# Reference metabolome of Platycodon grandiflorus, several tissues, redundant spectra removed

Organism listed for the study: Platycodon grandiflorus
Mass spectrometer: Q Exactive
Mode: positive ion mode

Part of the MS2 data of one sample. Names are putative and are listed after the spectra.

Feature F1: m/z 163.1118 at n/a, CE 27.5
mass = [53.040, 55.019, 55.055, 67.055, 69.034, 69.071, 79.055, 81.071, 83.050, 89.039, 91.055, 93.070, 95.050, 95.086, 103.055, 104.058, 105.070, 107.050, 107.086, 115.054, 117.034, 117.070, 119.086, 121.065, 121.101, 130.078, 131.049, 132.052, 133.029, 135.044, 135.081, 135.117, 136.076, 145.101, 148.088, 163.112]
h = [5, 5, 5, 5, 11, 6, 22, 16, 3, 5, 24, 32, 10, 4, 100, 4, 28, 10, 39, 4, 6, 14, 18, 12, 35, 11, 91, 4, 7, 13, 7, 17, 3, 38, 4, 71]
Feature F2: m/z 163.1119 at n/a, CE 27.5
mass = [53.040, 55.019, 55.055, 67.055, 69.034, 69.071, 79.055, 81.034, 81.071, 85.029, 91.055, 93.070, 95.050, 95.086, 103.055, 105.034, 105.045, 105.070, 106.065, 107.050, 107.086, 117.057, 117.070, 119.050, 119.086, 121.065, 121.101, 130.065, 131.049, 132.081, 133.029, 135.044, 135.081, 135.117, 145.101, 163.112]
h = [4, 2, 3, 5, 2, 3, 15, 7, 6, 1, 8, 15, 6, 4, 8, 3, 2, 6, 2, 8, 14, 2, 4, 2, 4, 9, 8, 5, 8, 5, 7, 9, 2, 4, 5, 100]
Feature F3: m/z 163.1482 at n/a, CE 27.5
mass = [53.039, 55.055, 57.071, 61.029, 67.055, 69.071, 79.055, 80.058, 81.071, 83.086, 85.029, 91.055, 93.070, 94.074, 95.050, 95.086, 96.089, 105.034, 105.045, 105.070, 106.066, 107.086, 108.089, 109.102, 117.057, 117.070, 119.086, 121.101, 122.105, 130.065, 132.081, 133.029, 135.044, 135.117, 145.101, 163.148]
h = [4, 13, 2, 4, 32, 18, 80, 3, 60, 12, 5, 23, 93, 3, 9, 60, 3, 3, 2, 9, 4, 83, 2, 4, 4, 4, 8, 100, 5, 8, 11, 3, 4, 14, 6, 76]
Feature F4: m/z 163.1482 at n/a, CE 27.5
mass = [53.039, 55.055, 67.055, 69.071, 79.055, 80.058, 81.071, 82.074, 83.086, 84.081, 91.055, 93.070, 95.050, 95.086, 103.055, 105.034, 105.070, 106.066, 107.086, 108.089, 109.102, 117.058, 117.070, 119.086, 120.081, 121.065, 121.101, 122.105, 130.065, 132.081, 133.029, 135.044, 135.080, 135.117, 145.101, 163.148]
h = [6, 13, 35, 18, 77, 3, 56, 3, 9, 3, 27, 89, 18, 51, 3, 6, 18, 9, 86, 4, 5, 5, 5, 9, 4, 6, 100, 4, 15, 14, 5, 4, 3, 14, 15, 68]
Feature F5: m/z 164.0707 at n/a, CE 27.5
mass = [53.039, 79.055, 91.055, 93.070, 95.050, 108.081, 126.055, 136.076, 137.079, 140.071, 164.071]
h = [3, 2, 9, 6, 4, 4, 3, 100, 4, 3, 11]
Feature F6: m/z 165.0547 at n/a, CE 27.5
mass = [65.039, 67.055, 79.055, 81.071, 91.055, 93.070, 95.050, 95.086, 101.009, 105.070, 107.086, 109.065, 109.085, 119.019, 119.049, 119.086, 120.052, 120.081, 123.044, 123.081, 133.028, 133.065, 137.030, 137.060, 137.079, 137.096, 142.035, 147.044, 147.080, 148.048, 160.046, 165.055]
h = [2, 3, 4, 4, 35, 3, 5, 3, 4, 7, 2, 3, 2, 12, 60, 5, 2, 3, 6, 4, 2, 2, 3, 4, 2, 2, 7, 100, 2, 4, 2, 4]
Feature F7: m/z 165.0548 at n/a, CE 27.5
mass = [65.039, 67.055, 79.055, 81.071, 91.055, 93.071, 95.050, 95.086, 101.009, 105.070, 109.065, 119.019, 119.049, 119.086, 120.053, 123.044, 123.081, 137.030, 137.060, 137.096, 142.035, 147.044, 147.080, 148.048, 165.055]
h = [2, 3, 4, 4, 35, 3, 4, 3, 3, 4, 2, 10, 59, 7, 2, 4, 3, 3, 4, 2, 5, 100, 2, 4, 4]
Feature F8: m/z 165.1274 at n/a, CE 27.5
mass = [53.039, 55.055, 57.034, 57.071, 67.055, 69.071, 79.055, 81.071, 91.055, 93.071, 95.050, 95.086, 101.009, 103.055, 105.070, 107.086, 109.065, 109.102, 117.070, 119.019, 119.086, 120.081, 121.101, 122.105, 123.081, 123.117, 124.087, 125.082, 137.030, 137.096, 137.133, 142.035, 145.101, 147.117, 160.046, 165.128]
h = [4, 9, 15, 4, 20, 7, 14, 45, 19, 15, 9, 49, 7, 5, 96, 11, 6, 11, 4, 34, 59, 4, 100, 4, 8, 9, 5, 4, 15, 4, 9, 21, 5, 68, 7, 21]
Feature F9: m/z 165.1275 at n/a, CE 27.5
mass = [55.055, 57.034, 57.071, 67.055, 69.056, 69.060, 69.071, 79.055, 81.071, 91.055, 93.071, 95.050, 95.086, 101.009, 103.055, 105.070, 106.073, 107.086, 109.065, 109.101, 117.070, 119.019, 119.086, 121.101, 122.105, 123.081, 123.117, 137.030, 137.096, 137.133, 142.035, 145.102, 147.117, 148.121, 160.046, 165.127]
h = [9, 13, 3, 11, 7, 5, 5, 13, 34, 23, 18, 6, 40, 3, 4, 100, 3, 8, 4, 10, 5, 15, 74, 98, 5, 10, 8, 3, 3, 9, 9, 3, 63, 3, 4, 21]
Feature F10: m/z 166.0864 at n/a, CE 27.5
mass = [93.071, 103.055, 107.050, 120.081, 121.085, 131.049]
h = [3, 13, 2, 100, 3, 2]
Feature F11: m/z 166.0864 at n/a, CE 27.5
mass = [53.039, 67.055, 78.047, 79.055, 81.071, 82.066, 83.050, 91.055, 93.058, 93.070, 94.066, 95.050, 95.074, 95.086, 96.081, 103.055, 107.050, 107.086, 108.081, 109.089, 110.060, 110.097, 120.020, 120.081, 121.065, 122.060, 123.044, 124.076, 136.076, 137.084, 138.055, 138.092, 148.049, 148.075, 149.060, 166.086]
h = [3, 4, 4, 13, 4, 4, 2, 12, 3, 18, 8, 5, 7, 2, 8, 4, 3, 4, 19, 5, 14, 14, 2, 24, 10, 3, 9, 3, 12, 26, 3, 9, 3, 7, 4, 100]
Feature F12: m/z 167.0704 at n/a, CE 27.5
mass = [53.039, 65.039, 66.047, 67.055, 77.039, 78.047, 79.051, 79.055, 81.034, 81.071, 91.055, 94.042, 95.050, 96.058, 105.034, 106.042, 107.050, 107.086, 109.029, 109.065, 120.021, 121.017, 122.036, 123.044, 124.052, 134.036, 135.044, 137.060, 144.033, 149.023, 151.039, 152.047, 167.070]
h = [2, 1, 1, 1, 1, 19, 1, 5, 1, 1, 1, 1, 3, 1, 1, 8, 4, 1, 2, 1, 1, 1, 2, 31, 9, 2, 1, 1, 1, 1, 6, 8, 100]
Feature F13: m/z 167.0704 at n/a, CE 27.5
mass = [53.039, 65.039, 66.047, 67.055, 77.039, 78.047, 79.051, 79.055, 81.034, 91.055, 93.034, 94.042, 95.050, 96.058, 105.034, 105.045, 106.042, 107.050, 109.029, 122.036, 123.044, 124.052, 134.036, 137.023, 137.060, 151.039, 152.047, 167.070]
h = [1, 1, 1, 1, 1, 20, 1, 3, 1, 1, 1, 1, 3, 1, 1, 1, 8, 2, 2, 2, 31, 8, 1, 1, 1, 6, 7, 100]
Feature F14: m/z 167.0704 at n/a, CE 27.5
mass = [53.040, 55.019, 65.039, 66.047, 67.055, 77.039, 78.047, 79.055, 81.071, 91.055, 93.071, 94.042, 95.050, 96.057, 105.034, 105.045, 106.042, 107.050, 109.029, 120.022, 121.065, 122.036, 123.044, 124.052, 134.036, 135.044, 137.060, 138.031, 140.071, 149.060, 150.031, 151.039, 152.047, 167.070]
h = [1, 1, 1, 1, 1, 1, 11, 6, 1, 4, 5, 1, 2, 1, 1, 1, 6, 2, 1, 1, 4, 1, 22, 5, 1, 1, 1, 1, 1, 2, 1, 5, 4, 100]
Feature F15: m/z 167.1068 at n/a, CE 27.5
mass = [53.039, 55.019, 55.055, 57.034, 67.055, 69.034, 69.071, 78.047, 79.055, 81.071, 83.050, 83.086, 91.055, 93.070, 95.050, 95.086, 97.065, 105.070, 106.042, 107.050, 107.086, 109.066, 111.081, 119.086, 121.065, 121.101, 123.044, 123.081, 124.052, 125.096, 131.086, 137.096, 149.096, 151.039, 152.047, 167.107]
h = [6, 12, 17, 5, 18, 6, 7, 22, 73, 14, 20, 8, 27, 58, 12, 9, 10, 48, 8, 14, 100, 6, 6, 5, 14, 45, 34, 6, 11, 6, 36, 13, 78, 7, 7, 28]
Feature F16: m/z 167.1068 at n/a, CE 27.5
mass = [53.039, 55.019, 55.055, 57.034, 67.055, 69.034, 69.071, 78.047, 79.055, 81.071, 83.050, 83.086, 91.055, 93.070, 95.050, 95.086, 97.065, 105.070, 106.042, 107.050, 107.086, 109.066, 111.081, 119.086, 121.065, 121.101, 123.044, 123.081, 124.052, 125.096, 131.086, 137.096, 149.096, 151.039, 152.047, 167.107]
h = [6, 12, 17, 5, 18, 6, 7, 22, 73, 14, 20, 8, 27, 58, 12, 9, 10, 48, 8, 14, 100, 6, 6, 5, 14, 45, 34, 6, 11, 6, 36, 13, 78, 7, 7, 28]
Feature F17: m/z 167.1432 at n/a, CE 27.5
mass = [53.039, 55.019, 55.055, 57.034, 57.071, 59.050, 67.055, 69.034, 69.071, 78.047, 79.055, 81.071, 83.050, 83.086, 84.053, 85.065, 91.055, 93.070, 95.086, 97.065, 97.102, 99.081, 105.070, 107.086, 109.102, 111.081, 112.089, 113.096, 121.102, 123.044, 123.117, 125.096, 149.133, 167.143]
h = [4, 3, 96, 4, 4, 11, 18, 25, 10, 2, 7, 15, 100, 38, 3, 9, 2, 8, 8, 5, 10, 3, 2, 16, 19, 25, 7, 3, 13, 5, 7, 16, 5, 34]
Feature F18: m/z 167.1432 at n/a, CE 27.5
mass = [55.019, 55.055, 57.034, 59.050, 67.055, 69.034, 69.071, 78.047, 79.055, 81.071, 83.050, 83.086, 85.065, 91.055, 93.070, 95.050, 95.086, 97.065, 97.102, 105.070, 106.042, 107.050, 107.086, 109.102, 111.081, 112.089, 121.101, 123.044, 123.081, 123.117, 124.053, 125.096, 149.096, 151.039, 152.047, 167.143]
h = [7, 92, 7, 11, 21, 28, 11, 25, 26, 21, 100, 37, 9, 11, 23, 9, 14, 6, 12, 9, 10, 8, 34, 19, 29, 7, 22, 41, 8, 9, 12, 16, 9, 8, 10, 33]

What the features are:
F1 (163.1118): Ion formula C11H15O+; adduct and structure open.
Peaks:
- 53.040 C4H5+
- 55.019 C3H3O+
- 55.055 C4H7+
- 67.055 C5H7+ loss of C6H8O
- 69.034 C4H5O+ loss of C7H10
- 69.071 C5H9+ loss of C6H6O
- 79.055 C6H7+ loss of C5H8O
- 81.071 C6H9+ loss of C5H6O
- 89.039 C7H5+ loss of C4H10O
- 91.055 C7H7+ loss of C4H8O
- 93.070 C7H9+ loss of C4H6O
- 95.050 C6H7O+ loss of C5H8
- 95.086 C7H11+ loss of C4H4O
- 103.055 C8H7+ loss of C3H8O
- 105.070 C8H9+ loss of C3H6O
- 107.050 C7H7O+ loss of C4H8
- 107.086 C8H11+ loss of C3H4O
- 115.054 C9H7+ loss of C2H8O
- 117.070 C9H9+ loss of C2H6O
- 119.086 C9H11+ loss of C2H4O
- 121.065 C8H9O+ loss of C3H6
- 121.101 C9H13+ loss of C2H2O
- 130.078 C10H10+•
- 135.081 C9H11O+ loss of C2H4
- 135.117 C10H15+ loss of CO
- 145.101 C11H13+ loss of H2O
- 163.112 C11H15O+ (precursor)
Chance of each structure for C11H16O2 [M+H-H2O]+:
- Dihydroactinidiolide, CC1(C)CCCC2(C)OC(=O)C=C12 (4%)
- 3-hydroxy-3,7-dimethyl-2,3a,4,7a-tetrahydro-1H-inden-5-one, CC1=CC(=O)CC2C1CCC2(C)O (4%)
- CCC(O)C=CC=CC=CC(C)=O (in silico) (3%)
- other (89%)
F2 (163.1119): Ion formula C11H15O+; adduct and structure open.
Peaks:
- 53.040 C4H5+
- 55.019 C3H3O+
- 55.055 C4H7+
- 67.055 C5H7+ loss of C6H8O
- 69.034 C4H5O+ loss of C7H10
- 69.071 C5H9+ loss of C6H6O
- 79.055 C6H7+ loss of C5H8O
- 81.034 C5H5O+ loss of C6H10
- 81.071 C6H9+ loss of C5H6O
- 91.055 C7H7+ loss of C4H8O
- 93.070 C7H9+ loss of C4H6O
- 95.050 C6H7O+ loss of C5H8
- 95.086 C7H11+ loss of C4H4O
- 103.055 C8H7+ loss of C3H8O
- 105.034 C7H5O+ loss of C4H10
- 105.070 C8H9+ loss of C3H6O
- 107.050 C7H7O+ loss of C4H8
- 107.086 C8H11+ loss of C3H4O
- 117.070 C9H9+ loss of C2H6O
- 119.050 C8H7O+ loss of C3H8
- 119.086 C9H11+ loss of C2H4O
- 121.065 C8H9O+ loss of C3H6
- 121.101 C9H13+ loss of C2H2O
- 135.081 C9H11O+ loss of C2H4
- 135.117 C10H15+ loss of CO
- 145.101 C11H13+ loss of H2O
- 163.112 C11H15O+ (precursor)
F3 (163.1482): Ion formula C12H19+; adduct and structure open.
Peaks:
- 53.039 C4H5+
- 55.055 C4H7+
- 67.055 C5H7+ loss of C7H12
- 69.071 C5H9+ loss of C7H10
- 79.055 C6H7+ loss of C6H12
- 81.071 C6H9+ loss of C6H10
- 83.086 C6H11+ loss of C6H8
- 91.055 C7H7+ loss of C5H12
- 93.070 C7H9+ loss of C5H10
- 95.086 C7H11+ loss of C5H8
- 105.070 C8H9+ loss of C4H10
- 107.086 C8H11+ loss of C4H8
- 109.102 C8H13+ loss of C4H6
- 119.086 C9H11+ loss of C3H8
- 121.101 C9H13+ loss of C3H6
- 135.117 C10H15+ loss of C2H4
- 163.148 C12H19+ (precursor)
F4 (163.1482): Ion formula C12H19+; adduct and structure open.
Peaks:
- 53.039 C4H5+
- 55.055 C4H7+
- 67.055 C5H7+ loss of C7H12
- 69.071 C5H9+ loss of C7H10
- 79.055 C6H7+ loss of C6H12
- 81.071 C6H9+ loss of C6H10
- 83.086 C6H11+ loss of C6H8
- 91.055 C7H7+ loss of C5H12
- 93.070 C7H9+ loss of C5H10
- 95.086 C7H11+ loss of C5H8
- 105.070 C8H9+ loss of C4H10
- 107.086 C8H11+ loss of C4H8
- 109.102 C8H13+ loss of C4H6
- 119.086 C9H11+ loss of C3H8
- 121.101 C9H13+ loss of C3H6
- 135.117 C10H15+ loss of C2H4
- 163.148 C12H19+ (precursor)
F5 (164.0707): Ion formula C9H10NO2+; adduct and structure open.
Peaks:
- 91.055 C7H7+ loss of C2H3NO2
- 93.070 C7H9+ loss of C2HNO2
- 136.076 C8H10NO+ loss of CO
- 164.071 C9H10NO2+ (precursor)
F6 (165.0547): Level 3: C9H8O3 | [M+H]+ | p-coumaric acid or isomer | O=C(O)C=Cc1ccc(O)cc1 Could also be 3-hydroxycinnamic acid (O=C(O)C=Cc1cccc(O)c1). (Phenylpropanoids and polyketides > Cinnamic acids and derivatives).
Peaks:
- 65.039 C5H5+
- 91.055 C7H7+ loss of C2H2O3
- 95.050 C6H7O+ loss of C3H2O2
- 119.049 C8H7O+ loss of CH2O2
- 123.044 C7H7O2+ loss of C2H2O
- 147.044 C9H7O2+ loss of H2O
- 165.055 C9H9O3+ (precursor)
F7 (165.0548): Formula C9H8O3, ion [M+H]+. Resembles p-coumaric acid (c1(C=CC(=O)O)ccc(O)cc1) but not peak for peak; possibly an isomer. The isomer 3-hydroxycinnamic acid (O=C(O)C=Cc1cccc(O)c1) fits about as well. Class: Phenylpropanoids and polyketides > Cinnamic acids and derivatives.
Peaks:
- 65.039 C5H5+
- 91.055 C7H7+ loss of C2H2O3
- 95.050 C6H7O+ loss of C3H2O2
- 119.049 C8H7O+ loss of CH2O2
- 123.044 C7H7O2+ loss of C2H2O
- 147.044 C9H7O2+ loss of H2O
- 165.055 C9H9O3+ (precursor)
F8 (165.1274): Ion formula C11H17O+; adduct and structure open. Class: Organooxygen compounds.
Peaks:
- 55.055 C4H7+
- 57.034 C3H5O+
- 57.071 C4H9+
- 67.055 C5H7+ loss of C6H10O
- 69.071 C5H9+ loss of C6H8O
- 79.055 C6H7+ loss of C5H10O
- 81.071 C6H9+ loss of C5H8O
- 91.055 C7H7+ loss of C4H10O
- 93.071 C7H9+ loss of C4H8O
- 95.050 C6H7O+ loss of C5H10
- 95.086 C7H11+ loss of C4H6O
- 103.055 C8H7+ loss of C3H10O
- 105.070 C8H9+ loss of C3H8O
- 107.086 C8H11+ loss of C3H6O
- 109.065 C7H9O+ loss of C4H8
- 109.102 C8H13+ loss of C3H4O
- 119.086 C9H11+ loss of C2H6O
- 121.101 C9H13+ loss of C2H4O
- 123.081 C8H11O+ loss of C3H6
- 123.117 C9H15+ loss of C2H2O
- 137.096 C9H13O+ loss of C2H4
- 137.133 C10H17+ loss of CO
- 147.117 C11H15+ loss of H2O
- 165.128 C11H17O+ (precursor)
F9 (165.1275): Ion formula C11H17O+; adduct and structure open. Class: Organooxygen compounds.
Peaks:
- 55.055 C4H7+
- 57.034 C3H5O+
- 67.055 C5H7+ loss of C6H10O
- 69.071 C5H9+ loss of C6H8O
- 79.055 C6H7+ loss of C5H10O
- 81.071 C6H9+ loss of C5H8O
- 91.055 C7H7+ loss of C4H10O
- 93.071 C7H9+ loss of C4H8O
- 95.050 C6H7O+ loss of C5H10
- 95.086 C7H11+ loss of C4H6O
- 105.070 C8H9+ loss of C3H8O
- 107.086 C8H11+ loss of C3H6O
- 109.065 C7H9O+ loss of C4H8
- 109.101 C8H13+ loss of C3H4O
- 117.070 C9H9+ loss of C2H8O
- 119.086 C9H11+ loss of C2H6O
- 121.101 C9H13+ loss of C2H4O
- 123.081 C8H11O+ loss of C3H6
- 123.117 C9H15+ loss of C2H2O
- 137.133 C10H17+ loss of CO
- 147.117 C11H15+ loss of H2O
- 165.127 C11H17O+ (precursor)
F10 (166.0864): Level 2: Phenylalanine | C9H11NO2 | [M+H]+ | NC(Cc1ccccc1)C(=O)O. Class: Organic acids and derivatives / Carboxylic acids and derivatives.
Peaks:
- 93.071 C7H9+ loss of C2H3NO2
- 103.055 C8H7+ loss of CH5NO2
- 107.050 C7H7O+ loss of C2H5NO
- 120.081 C8H10N+ loss of CH2O2
- 131.049 C9H7O+ loss of H2O + NH3
F11 (166.0864): Ion formula C9H12NO2+; adduct and structure open.
Peaks:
- 53.039 C4H5+
- 67.055 C5H7+ loss of C4H5NO2
- 78.047 C6H6+•
- 79.055 C6H7+ loss of C3H5NO2
- 81.071 C6H9+ loss of C3H3NO2
- 82.066 C5H8N+ loss of C4H4O2
- 83.050 C5H7O+ loss of C4H5NO
- 91.055 C7H7+ loss of C2H5NO2
- 93.070 C7H9+ loss of C2H3NO2
- 94.066 C6H8N+ loss of C3H4O2
- 95.050 C6H7O+ loss of C3H5NO
- 95.086 C7H11+ loss of C2HNO2
- 96.081 C6H10N+ loss of C3H2O2
- 103.055 C8H7+ loss of CH5NO2
- 107.050 C7H7O+ loss of C2H5NO
- 107.086 C8H11+ loss of CHNO2
- 108.081 C7H10N+ loss of C2H2O2
- 110.060 C6H8NO+ loss of C3H4O
- 110.097 C7H12N+ loss of C2O2
- 120.081 C8H10N+ loss of CH2O2
- 121.065 C8H9O+ loss of CH3NO
- 122.060 C7H8NO+ loss of C2H4O
- 123.044 C7H7O2+ loss of C2H5N
- 124.076 C7H10NO+ loss of C2H2O
- 136.076 C8H10NO+ loss of CH2O
- 137.084 C8H11NO+•
- 138.055 C7H8NO2+ loss of C2H4
- 138.092 C8H12NO+ loss of CO
- 148.075 C9H10NO+ loss of H2O
- 149.060 C9H9O2+ loss of NH3
- 166.086 C9H12NO2+ (precursor)
Chance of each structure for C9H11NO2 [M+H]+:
- Phenylalanine, NC(Cc1ccccc1)C(=O)O (16%)
- CC1=C(C=O)NC2(C=O)C(C)C12 (3%)
- other (81%)
F12 (167.0704): Level 3: related to the [M+H]+ ion of 4-Allylpyrocatechol, C=CCc1ccc(O)c(O)c1, with +O (+15.9949 Da). So [M+H]+ of C9H10O3. The formula is firmer than the structure.
Peaks:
- 65.039 C5H5+
- 67.055 C5H7+
- 79.055 C6H7+ loss of C3H4O3
- 81.034 C5H5O+ loss of C4H6O2
- 91.055 C7H7+ loss of C2H4O3
- 95.050 C6H7O+ loss of C3H4O2
- 105.034 C7H5O+ loss of C2H6O2
- 106.042 C7H6O+•
- 107.050 C7H7O+ loss of C2H4O2
- 123.044 C7H7O2+ loss of C2H4O
- 124.052 C7H8O2+•
- 135.044 C8H7O2+ loss of CH4O
- 151.039 C8H7O3+ loss of CH4
- 152.047 C8H8O3+•
- 167.070 C9H11O3+ (precursor)
F13 (167.0704): Ion formula C9H11O3+; adduct and structure open.
Peaks:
- 67.055 C5H7+
- 78.047 C6H6+•
- 79.055 C6H7+ loss of C3H4O3
- 95.050 C6H7O+ loss of C3H4O2
- 105.034 C7H5O+ loss of C2H6O2
- 106.042 C7H6O+•
- 107.050 C7H7O+ loss of C2H4O2
- 109.029 C6H5O2+ loss of C3H6O
- 123.044 C7H7O2+ loss of C2H4O
- 124.052 C7H8O2+•
- 137.060 C8H9O2+ loss of CH2O
- 151.039 C8H7O3+ loss of CH4
- 152.047 C8H8O3+•
- 167.070 C9H11O3+ (precursor)
Chance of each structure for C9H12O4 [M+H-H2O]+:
- COc1cc(CO)cc(OC)c1O (29%)
- other (71%)
F14 (167.0704): Ion formula C9H11O3+; adduct and structure open.
Peaks:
- 53.040 C4H5+
- 78.047 C6H6+•
- 79.055 C6H7+ loss of C3H4O3
- 81.071 C6H9+ loss of C3H2O3
- 91.055 C7H7+ loss of C2H4O3
- 93.071 C7H9+ loss of C2H2O3
- 95.050 C6H7O+ loss of C3H4O2
- 105.034 C7H5O+ loss of C2H6O2
- 106.042 C7H6O+•
- 107.050 C7H7O+ loss of C2H4O2
- 109.029 C6H5O2+ loss of C3H6O
- 121.065 C8H9O+ loss of CH2O2
- 123.044 C7H7O2+ loss of C2H4O
- 124.052 C7H8O2+•
- 137.060 C8H9O2+ loss of CH2O
- 149.060 C9H9O2+ loss of H2O
- 151.039 C8H7O3+ loss of CH4
- 152.047 C8H8O3+•
- 167.070 C9H11O3+ (precursor)
Chance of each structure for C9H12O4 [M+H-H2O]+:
- COc1cc(CO)cc(OC)c1O (29%)
- other (71%)
F15 (167.1068): Ion formula C10H15O2+; adduct and structure open.
Peaks:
- 53.039 C4H5+
- 55.019 C3H3O+
- 55.055 C4H7+
- 57.034 C3H5O+
- 67.055 C5H7+
- 69.034 C4H5O+ loss of C6H10O
- 69.071 C5H9+ loss of C5H6O2
- 78.047 C6H6+•
- 79.055 C6H7+ loss of C4H8O2
- 81.071 C6H9+ loss of C4H6O2
- 83.050 C5H7O+ loss of C5H8O
- 83.086 C6H11+ loss of C4H4O2
- 91.055 C7H7+ loss of C3H8O2
- 93.070 C7H9+ loss of C3H6O2
- 95.050 C6H7O+ loss of C4H8O
- 95.086 C7H11+ loss of C3H4O2
- 97.065 C6H9O+ loss of C4H6O
- 105.070 C8H9+ loss of C2H6O2
- 107.050 C7H7O+ loss of C3H8O
- 107.086 C8H11+ loss of C2H4O2
- 109.066 C7H9O+ loss of C3H6O
- 111.081 C7H11O+ loss of C3H4O
- 119.086 C9H11+ loss of CH4O2
- 121.065 C8H9O+ loss of C2H6O
- 121.101 C9H13+ loss of CH2O2
- 123.044 C7H7O2+ loss of C3H8
- 123.081 C8H11O+ loss of C2H4O
- 124.052 C7H8O2+•
- 125.096 C8H13O+ loss of C2H2O
- 131.086 C10H11+ loss of 2 H2O
- 137.096 C9H13O+ loss of CH2O
- 149.096 C10H13O+ loss of H2O
- 167.107 C10H15O2+ (precursor)
F16 (167.1068): Ion formula C10H15O2+; adduct and structure open.
Peaks:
- 53.039 C4H5+
- 55.019 C3H3O+
- 55.055 C4H7+
- 57.034 C3H5O+
- 67.055 C5H7+
- 69.034 C4H5O+ loss of C6H10O
- 69.071 C5H9+ loss of C5H6O2
- 78.047 C6H6+•
- 79.055 C6H7+ loss of C4H8O2
- 81.071 C6H9+ loss of C4H6O2
- 83.050 C5H7O+ loss of C5H8O
- 83.086 C6H11+ loss of C4H4O2
- 91.055 C7H7+ loss of C3H8O2
- 93.070 C7H9+ loss of C3H6O2
- 95.050 C6H7O+ loss of C4H8O
- 95.086 C7H11+ loss of C3H4O2
- 97.065 C6H9O+ loss of C4H6O
- 105.070 C8H9+ loss of C2H6O2
- 107.050 C7H7O+ loss of C3H8O
- 107.086 C8H11+ loss of C2H4O2
- 109.066 C7H9O+ loss of C3H6O
- 111.081 C7H11O+ loss of C3H4O
- 119.086 C9H11+ loss of CH4O2
- 121.065 C8H9O+ loss of C2H6O
- 121.101 C9H13+ loss of CH2O2
- 123.044 C7H7O2+ loss of C3H8
- 123.081 C8H11O+ loss of C2H4O
- 124.052 C7H8O2+•
- 125.096 C8H13O+ loss of C2H2O
- 131.086 C10H11+ loss of 2 H2O
- 137.096 C9H13O+ loss of CH2O
- 149.096 C10H13O+ loss of H2O
- 167.107 C10H15O2+ (precursor)
F17 (167.1432): Likely formula C11H18O ([M+H]+, ion C11H19O+).
Peaks:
- 53.039 C4H5+
- 55.055 C4H7+
- 59.050 C3H7O+
- 67.055 C5H7+
- 69.034 C4H5O+ loss of C7H14
- 69.071 C5H9+ loss of C6H10O
- 79.055 C6H7+ loss of C5H12O
- 81.071 C6H9+ loss of C5H10O
- 83.050 C5H7O+ loss of C6H12
- 83.086 C6H11+ loss of C5H8O
- 85.065 C5H9O+ loss of C6H10
- 93.070 C7H9+ loss of C4H10O
- 95.086 C7H11+ loss of C4H8O
- 97.065 C6H9O+ loss of C5H10
- 97.102 C7H13+ loss of C4H6O
- 107.086 C8H11+ loss of C3H8O
- 109.102 C8H13+ loss of C3H6O
- 111.081 C7H11O+ loss of C4H8
- 121.102 C9H13+ loss of C2H6O
- 123.117 C9H15+ loss of C2H4O
- 125.096 C8H13O+ loss of C3H6
- 149.133 C11H17+ loss of H2O
- 167.143 C11H19O+ (precursor)
F18 (167.1432): Likely formula C11H18O ([M+H]+, ion C11H19O+).
Peaks:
- 55.019 C3H3O+
- 55.055 C4H7+
- 57.034 C3H5O+
- 59.050 C3H7O+
- 67.055 C5H7+
- 69.034 C4H5O+ loss of C7H14
- 69.071 C5H9+ loss of C6H10O
- 78.047 C6H6+•
- 79.055 C6H7+ loss of C5H12O
- 81.071 C6H9+ loss of C5H10O
- 83.050 C5H7O+ loss of C6H12
- 83.086 C6H11+ loss of C5H8O
- 85.065 C5H9O+ loss of C6H10
- 91.055 C7H7+ loss of C4H12O
- 93.070 C7H9+ loss of C4H10O
- 95.050 C6H7O+ loss of C5H12
- 95.086 C7H11+ loss of C4H8O
- 97.065 C6H9O+ loss of C5H10
- 97.102 C7H13+ loss of C4H6O
- 105.070 C8H9+ loss of C3H10O
- 107.086 C8H11+ loss of C3H8O
- 109.102 C8H13+ loss of C3H6O
- 111.081 C7H11O+ loss of C4H8
- 121.101 C9H13+ loss of C2H6O
- 123.081 C8H11O+ loss of C3H8
- 123.117 C9H15+ loss of C2H4O
- 125.096 C8H13O+ loss of C3H6
- 167.143 C11H19O+ (precursor)
